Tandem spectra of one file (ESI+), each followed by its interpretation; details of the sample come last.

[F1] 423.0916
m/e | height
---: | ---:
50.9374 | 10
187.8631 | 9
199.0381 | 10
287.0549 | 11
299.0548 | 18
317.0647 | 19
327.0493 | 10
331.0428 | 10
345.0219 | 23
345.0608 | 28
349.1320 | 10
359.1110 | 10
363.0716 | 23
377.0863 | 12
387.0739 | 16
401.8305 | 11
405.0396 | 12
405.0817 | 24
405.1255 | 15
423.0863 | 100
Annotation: No confident match or formula. RT 2.1 min.

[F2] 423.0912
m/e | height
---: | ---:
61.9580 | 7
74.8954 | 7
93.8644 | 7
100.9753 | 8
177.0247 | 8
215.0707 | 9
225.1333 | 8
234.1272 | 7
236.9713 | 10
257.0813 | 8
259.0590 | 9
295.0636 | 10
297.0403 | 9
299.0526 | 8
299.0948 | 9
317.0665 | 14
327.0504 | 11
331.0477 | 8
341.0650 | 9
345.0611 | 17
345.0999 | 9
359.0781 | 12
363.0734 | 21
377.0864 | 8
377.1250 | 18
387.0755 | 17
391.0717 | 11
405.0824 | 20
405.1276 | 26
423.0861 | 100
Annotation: Not annotated. RT 2.4 min.

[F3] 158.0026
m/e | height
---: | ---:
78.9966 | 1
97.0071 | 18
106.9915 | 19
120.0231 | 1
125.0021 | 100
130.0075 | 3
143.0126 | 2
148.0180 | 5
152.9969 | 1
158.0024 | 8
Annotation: No annotation. RT 1.4 min.

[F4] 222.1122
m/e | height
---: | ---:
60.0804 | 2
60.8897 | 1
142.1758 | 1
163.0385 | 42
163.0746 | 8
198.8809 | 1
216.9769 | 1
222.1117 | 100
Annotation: Ion formula C12H16NO3+; adduct and structure open. Estimated probability 0.98. RT 1.3 min.
Fragment ions: 222.1117 C12H16NO3+ (precursor); 163.0746 C10H11O2+ loss of C2H5NO; 163.0385 C9H7O3+ loss of C3H9N; 60.0804 C3H10N+

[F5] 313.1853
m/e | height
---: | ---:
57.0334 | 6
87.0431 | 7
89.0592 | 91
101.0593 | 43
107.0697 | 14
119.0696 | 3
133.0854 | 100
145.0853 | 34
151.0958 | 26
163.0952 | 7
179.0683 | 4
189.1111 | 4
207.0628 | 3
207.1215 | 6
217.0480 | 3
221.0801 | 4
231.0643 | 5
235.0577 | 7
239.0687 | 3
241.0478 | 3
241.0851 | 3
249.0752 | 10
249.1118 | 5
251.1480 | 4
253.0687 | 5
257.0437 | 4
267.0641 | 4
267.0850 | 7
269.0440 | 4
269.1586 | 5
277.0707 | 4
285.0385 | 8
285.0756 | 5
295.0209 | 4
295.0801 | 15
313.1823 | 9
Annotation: Likely formula C13H28O8 ([M+H]+, ion C13H29O8+). Estimated probability 0.96. RT 2.4 min.
Chance of each structure for C13H28O8 [M+H]+: OCCOCCOCCOCC(O)COCCOCCO (in silico): 0.08; OCCOCCOCCOCC(CO)OCCOCCO: 0.06; pentaerythritol ethoxylate (3/4 EO/OH), OCCOCC(COCCO)(COCCO)COCCO: 0.03; other: 0.83
Fragment ions: 313.1823 C13H29O8+ (precursor); 269.1586 C11H25O7+ loss of C2H4O; 207.1215 C9H19O5+; 163.0952 C7H15O4+; 151.0958 C6H15O4+; 145.0853 C7H13O3+; 133.0854 C6H13O3+; 107.0697 C4H11O3+; 101.0593 C5H9O2+; 89.0592 C4H9O2+; 87.0431 C4H7O2+; 57.0334 C3H5O+

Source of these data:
Acquired on: Q Exactive
Study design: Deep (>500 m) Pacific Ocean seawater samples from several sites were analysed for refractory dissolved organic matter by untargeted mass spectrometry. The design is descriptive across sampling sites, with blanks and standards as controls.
Run type: blank
Title: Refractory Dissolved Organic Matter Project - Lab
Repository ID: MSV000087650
